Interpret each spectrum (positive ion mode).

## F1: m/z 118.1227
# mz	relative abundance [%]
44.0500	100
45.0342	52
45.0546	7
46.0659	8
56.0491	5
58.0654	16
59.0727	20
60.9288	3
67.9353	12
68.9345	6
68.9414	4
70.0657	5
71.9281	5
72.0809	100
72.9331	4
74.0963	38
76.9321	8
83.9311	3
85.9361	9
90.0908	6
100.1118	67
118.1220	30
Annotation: Neutral formula C6H15NO ([M+H]+); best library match N,N-Diethylethanolamine, SMILES CCN(CC)CCO. RT 964 s.
Fragment ions: 44.0500 = C2H6N+ (loss of C4H10O); 45.0342 = C2H5O+ (loss of C4H11N); 46.0659 = C2H8N+ (loss of C4H8O); 56.0491 = C3H6N+ (loss of C3H10O); 58.0654 = C3H8N+ (loss of C3H8O); 70.0657 = C4H8N+ (loss of C2H8O); 72.0809 = C4H10N+ (loss of C2H6O); 74.0963 = C4H12N+ (loss of C2H4O); 100.1118 = C6H14N+ (loss of H2O); 118.1220 = C6H16NO+ (precursor)

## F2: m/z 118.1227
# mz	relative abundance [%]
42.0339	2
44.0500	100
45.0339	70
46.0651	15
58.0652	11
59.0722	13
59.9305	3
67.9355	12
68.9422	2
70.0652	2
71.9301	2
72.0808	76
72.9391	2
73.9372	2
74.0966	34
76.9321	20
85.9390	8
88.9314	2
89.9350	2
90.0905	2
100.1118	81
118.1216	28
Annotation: [M+H]+, C6H15NO, CCN(CC)CCO, N,N-Diethylethanolamine [level 2]. RT 997 s.
Fragment ions: 44.0500 = C2H6N+ (loss of C4H10O); 45.0339 = C2H5O+ (loss of C4H11N); 46.0651 = C2H8N+ (loss of C4H8O); 58.0652 = C3H8N+ (loss of C3H8O); 70.0652 = C4H8N+ (loss of C2H8O); 72.0808 = C4H10N+ (loss of C2H6O); 74.0966 = C4H12N+ (loss of C2H4O); 100.1118 = C6H14N+ (loss of H2O); 118.1216 = C6H16NO+ (precursor)

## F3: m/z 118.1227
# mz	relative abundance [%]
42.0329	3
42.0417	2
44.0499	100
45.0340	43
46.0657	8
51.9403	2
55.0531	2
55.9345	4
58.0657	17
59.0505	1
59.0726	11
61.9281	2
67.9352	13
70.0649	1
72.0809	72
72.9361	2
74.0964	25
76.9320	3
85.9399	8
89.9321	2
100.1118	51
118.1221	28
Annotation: [M+H]+ of N,N-Diethylethanolamine (C6H15NO); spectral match. CCN(CC)CCO. RT 1030 s.
Fragment ions: 44.0499 = C2H6N+ (loss of C4H10O); 45.0340 = C2H5O+ (loss of C4H11N); 46.0657 = C2H8N+ (loss of C4H8O); 58.0657 = C3H8N+ (loss of C3H8O); 70.0649 = C4H8N+ (loss of C2H8O); 72.0809 = C4H10N+ (loss of C2H6O); 74.0964 = C4H12N+ (loss of C2H4O); 100.1118 = C6H14N+ (loss of H2O); 118.1221 = C6H16NO+ (precursor)

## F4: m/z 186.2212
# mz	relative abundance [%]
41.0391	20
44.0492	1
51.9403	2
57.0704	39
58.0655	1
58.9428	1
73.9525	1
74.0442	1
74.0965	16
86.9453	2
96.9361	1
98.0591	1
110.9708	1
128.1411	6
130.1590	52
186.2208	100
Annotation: The ion is C12H28N+. RT 1051 s.
Fragment ions: 41.0391 = C3H5+; 57.0704 = C4H9+; 74.0965 = C4H12N+; 130.1590 = C8H20N+ (loss of C4H8); 186.2208 = C12H28N+ (precursor)

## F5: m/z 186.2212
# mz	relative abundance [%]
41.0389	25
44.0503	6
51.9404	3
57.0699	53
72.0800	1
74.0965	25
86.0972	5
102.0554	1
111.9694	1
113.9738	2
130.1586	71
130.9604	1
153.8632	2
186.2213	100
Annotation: The ion is C12H28N+. RT 1016 s.
Fragment ions: 41.0389 = C3H5+; 44.0503 = C2H6N+; 57.0699 = C4H9+; 74.0965 = C4H12N+; 86.0972 = C5H12N+; 130.1586 = C8H20N+ (loss of C4H8); 186.2213 = C12H28N+ (precursor)

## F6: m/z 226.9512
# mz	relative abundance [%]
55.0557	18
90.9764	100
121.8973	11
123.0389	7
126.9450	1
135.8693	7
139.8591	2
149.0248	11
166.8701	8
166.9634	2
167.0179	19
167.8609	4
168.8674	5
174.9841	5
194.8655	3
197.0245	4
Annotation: No confident match or formula. RT 1073 s.

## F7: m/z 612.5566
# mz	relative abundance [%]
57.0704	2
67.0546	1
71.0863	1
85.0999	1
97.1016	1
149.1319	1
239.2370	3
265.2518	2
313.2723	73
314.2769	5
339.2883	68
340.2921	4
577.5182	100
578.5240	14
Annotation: DG 16:0_18:1, C37H70O5, [M+NH4]+; diacylglycerol by its class-specific fragments. RT 978 s.
Fragment ions: 313.2723 = C19H37O3+; 339.2883 = C21H39O3+; 577.5182 = C37H69O4+ (loss of H2O + NH3)

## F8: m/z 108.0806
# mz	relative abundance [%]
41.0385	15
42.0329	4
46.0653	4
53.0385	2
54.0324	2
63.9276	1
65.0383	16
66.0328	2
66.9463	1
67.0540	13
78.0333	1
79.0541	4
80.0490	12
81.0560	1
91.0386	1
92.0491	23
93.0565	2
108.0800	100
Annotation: [M+H]+ of C7H9N. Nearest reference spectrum 2,6-Dimethylpyridine, n1c(C)cccc1C; the fit is partial, so an isomer is as likely. RT 1058 s.
Fragment ions: 41.0385 = C3H5+ (loss of C4H5N); 42.0329 = C2H4N+ (loss of C5H6); 65.0383 = C5H5+ (loss of C2H5N); 67.0540 = C5H7+ (loss of C2H3N); 79.0541 = C6H7+ (loss of CH3N); 80.0490 = C5H6N+ (loss of C2H4); 92.0491 = C6H6N+ (loss of CH4); 108.0800 = C7H10N+ (precursor)

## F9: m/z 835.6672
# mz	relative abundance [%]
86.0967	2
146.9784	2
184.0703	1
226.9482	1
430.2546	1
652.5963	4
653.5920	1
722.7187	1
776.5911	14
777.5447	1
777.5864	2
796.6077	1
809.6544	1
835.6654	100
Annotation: [M+Na]+ of SM 42:2;O2, C47H93N2O6P. RT 1001 s.
Fragment ions: 86.0967 = C5H12N+; 653.5920 = C41H78N2NaO2+; 776.5911 = C44H84NNaO6P+ (loss of C3H9N); 777.5864 = C43H83N2NaO6P+ (loss of C4H10); 835.6654 = C47H93N2NaO6P+ (precursor)

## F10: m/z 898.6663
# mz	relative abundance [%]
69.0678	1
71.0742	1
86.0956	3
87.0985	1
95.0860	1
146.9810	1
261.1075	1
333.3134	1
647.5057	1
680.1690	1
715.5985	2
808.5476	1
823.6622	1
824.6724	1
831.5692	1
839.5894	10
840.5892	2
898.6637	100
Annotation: Ion C52H94NNaO7P+, likely [M+Na]+ of C52H94NO7P; structure open. RT 1053 s.
Fragment ions: 86.0956 = C5H12N+; 95.0860 = C7H11+; 146.9810 = C2H5NaO4P+; 839.5894 = C49H85NaO7P+ (loss of C3H9N); 840.5892 = C48H84NNaO7P+ (loss of C4H10); 898.6637 = C52H94NNaO7P+ (precursor)

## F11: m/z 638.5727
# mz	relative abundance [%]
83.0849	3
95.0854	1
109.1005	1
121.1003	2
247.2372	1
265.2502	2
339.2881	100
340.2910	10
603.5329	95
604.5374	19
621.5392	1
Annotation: Level 3: DG 18:1_18:1 | C39H72O5 | [M+NH4]+. RT 996 s.
Fragment ions: 339.2881 = C21H39O3+; 603.5329 = C39H71O4+ (loss of H2O + NH3)

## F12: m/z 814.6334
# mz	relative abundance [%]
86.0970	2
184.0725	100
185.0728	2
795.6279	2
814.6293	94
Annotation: Ion C46H89NO8P+, likely [M+H]+ of C46H88NO8P; structure open. Class: Glycerophospholipids. RT 970 s.
Fragment ions: 184.0725 = C5H15NO4P+; 814.6293 = C46H89NO8P+ (precursor)

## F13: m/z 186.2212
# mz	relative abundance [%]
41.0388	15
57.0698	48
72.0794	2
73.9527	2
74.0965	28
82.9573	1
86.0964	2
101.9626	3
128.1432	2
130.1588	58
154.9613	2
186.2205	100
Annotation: The ion is C12H28N+. RT 965 s.
Fragment ions: 41.0388 = C3H5+; 57.0698 = C4H9+; 74.0965 = C4H12N+; 130.1588 = C8H20N+ (loss of C4H8); 186.2205 = C12H28N+ (precursor)

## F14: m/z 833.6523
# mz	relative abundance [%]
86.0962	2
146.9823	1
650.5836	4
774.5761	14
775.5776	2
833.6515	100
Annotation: Ion C47H91N2NaO6P+, likely [M+Na]+ of C47H91N2O6P; structure open. RT 957 s.
Fragment ions: 86.0962 = C5H12N+; 146.9823 = C2H5NaO4P+; 774.5761 = C44H82NNaO6P+ (loss of C3H9N); 833.6515 = C47H91N2NaO6P+ (precursor)

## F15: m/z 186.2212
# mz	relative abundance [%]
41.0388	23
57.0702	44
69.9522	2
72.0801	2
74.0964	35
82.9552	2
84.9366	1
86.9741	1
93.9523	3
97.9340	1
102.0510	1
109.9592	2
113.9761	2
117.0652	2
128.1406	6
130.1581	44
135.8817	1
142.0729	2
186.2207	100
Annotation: The ion is C12H28N+. RT 983 s.
Fragment ions: 41.0388 = C3H5+; 57.0702 = C4H9+; 72.0801 = C4H10N+; 74.0964 = C4H12N+; 130.1581 = C8H20N+ (loss of C4H8); 186.2207 = C12H28N+ (precursor)

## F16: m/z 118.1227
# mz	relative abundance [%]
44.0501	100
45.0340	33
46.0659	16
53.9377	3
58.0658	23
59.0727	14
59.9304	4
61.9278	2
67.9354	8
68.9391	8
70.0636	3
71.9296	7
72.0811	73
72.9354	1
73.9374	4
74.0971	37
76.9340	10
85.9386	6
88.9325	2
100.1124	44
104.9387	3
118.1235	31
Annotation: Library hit: N,N-Diethylethanolamine; C6H15NO; [M+H]+; CCN(CC)CCO. RT 1028 s.
Fragment ions: 44.0501 = C2H6N+ (loss of C4H10O); 45.0340 = C2H5O+ (loss of C4H11N); 46.0659 = C2H8N+ (loss of C4H8O); 58.0658 = C3H8N+ (loss of C3H8O); 72.0811 = C4H10N+ (loss of C2H6O); 74.0971 = C4H12N+ (loss of C2H4O); 100.1124 = C6H14N+ (loss of H2O); 118.1235 = C6H16NO+ (precursor)

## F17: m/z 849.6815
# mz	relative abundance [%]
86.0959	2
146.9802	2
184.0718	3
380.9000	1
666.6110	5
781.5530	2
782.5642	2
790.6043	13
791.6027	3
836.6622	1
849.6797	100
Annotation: [M+Na]+ of SM 43:2;O2, C48H95N2O6P. RT 1040 s.
Fragment ions: 86.0959 = C5H12N+; 790.6043 = C45H86NNaO6P+ (loss of C3H9N); 791.6027 = C44H85N2NaO6P+ (loss of C4H10); 849.6797 = C48H95N2NaO6P+ (precursor)

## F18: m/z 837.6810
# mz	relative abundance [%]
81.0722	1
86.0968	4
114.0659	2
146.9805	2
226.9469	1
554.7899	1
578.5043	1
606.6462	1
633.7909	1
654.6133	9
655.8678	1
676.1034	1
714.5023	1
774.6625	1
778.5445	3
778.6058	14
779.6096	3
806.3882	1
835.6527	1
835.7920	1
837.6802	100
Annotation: [M+Na]+ of SM 42:1;O2, C47H95N2O6P. This ion alone may not settle the call. RT 1084 s.
Fragment ions: 86.0968 = C5H12N+; 654.6133 = C42H81NNaO2+; 778.6058 = C44H86NNaO6P+ (loss of C3H9N); 837.6802 = C47H95N2NaO6P+ (precursor)

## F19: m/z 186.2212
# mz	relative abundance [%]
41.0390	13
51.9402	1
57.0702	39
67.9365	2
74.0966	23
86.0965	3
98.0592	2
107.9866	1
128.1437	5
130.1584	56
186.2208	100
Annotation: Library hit: Tributylamine; C12H27N; [M+H]+; CCCCN(CCCC)CCCC. RT 1084 s.
Fragment ions: 57.0702 = C4H9+ (piece *CCCC); 74.0966 = C4H12N+; 86.0965 = C5H12N+; 128.1437 = C8H18N+ (piece *N(CCCC)CCCC); 130.1584 = C8H20N+ (piece *N(CCCC)CCCC); 186.2208 = C12H28N+ (precursor)

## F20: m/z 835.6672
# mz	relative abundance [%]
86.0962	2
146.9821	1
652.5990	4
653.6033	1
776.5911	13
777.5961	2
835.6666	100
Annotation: [M+Na]+ of SM 42:2;O2, C47H93N2O6P. RT 1035 s.
Fragment ions: 86.0962 = C5H12N+; 146.9821 = C2H5NaO4P+; 776.5911 = C44H84NNaO6P+ (loss of C3H9N); 835.6666 = C47H93N2NaO6P+ (precursor)

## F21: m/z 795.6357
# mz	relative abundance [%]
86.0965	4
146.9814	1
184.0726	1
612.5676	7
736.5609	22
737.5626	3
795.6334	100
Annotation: Ion C44H89N2NaO6P+, likely [M+Na]+ of C44H89N2O6P; structure open. Class: Sphingolipids. RT 971 s.
Fragment ions: 86.0965 = C5H12N+; 736.5609 = C41H80NNaO6P+ (loss of C3H9N); 795.6334 = C44H89N2NaO6P+ (precursor)

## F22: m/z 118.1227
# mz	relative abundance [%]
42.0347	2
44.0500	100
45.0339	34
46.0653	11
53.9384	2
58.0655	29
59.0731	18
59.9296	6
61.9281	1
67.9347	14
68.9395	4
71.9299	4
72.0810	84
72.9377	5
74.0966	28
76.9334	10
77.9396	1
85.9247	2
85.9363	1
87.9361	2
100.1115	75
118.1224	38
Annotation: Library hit: N,N-Diethylethanolamine; C6H15NO; [M+H]+; CCN(CC)CCO. RT 997 s.
Fragment ions: 44.0500 = C2H6N+ (loss of C4H10O); 45.0339 = C2H5O+ (loss of C4H11N); 46.0653 = C2H8N+ (loss of C4H8O); 58.0655 = C3H8N+ (loss of C3H8O); 72.0810 = C4H10N+ (loss of C2H6O); 74.0966 = C4H12N+ (loss of C2H4O); 100.1115 = C6H14N+ (loss of H2O); 118.1224 = C6H16NO+ (precursor)

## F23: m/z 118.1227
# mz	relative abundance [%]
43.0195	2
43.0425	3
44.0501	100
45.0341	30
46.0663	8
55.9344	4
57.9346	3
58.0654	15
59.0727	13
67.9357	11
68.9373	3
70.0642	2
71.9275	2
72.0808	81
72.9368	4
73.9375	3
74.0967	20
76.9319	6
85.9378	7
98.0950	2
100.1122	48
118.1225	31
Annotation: Putatively N,N-Diethylethanolamine (C6H15NO, [M+H]+): CCN(CC)CCO. RT 1061 s.
Fragment ions: 44.0501 = C2H6N+ (loss of C4H10O); 45.0341 = C2H5O+ (loss of C4H11N); 58.0654 = C3H8N+ (loss of C3H8O); 70.0642 = C4H8N+ (loss of C2H8O); 72.0808 = C4H10N+ (loss of C2H6O); 74.0967 = C4H12N+ (loss of C2H4O); 100.1122 = C6H14N+ (loss of H2O); 118.1225 = C6H16NO+ (precursor)

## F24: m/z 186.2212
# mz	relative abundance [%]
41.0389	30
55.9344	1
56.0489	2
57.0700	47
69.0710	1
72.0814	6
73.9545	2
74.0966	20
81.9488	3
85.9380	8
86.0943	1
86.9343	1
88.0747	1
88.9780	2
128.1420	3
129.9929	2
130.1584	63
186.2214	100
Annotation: The ion is C12H28N+. RT 1048 s.
Fragment ions: 41.0389 = C3H5+; 57.0700 = C4H9+; 72.0814 = C4H10N+; 74.0966 = C4H12N+; 130.1584 = C8H20N+ (loss of C4H8); 186.2214 = C12H28N+ (precursor)

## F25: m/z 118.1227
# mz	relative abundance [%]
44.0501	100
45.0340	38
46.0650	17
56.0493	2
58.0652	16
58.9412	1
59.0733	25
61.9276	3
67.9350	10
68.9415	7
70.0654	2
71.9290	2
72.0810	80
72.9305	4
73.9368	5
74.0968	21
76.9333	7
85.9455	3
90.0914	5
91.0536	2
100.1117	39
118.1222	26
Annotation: [M+H]+ of N,N-Diethylethanolamine (C6H15NO); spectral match. CCN(CC)CCO. RT 1064 s.
Fragment ions: 44.0501 = C2H6N+ (loss of C4H10O); 45.0340 = C2H5O+ (loss of C4H11N); 46.0650 = C2H8N+ (loss of C4H8O); 56.0493 = C3H6N+ (loss of C3H10O); 58.0652 = C3H8N+ (loss of C3H8O); 70.0654 = C4H8N+ (loss of C2H8O); 72.0810 = C4H10N+ (loss of C2H6O); 74.0968 = C4H12N+ (loss of C2H4O); 100.1117 = C6H14N+ (loss of H2O); 118.1222 = C6H16NO+ (precursor)

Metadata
Organism or sample type: Homo sapiens
Instrument: 6545 Q-TOF LC/MS
Project: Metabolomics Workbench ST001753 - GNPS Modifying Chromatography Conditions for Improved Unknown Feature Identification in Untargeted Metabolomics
Tags: GNPS
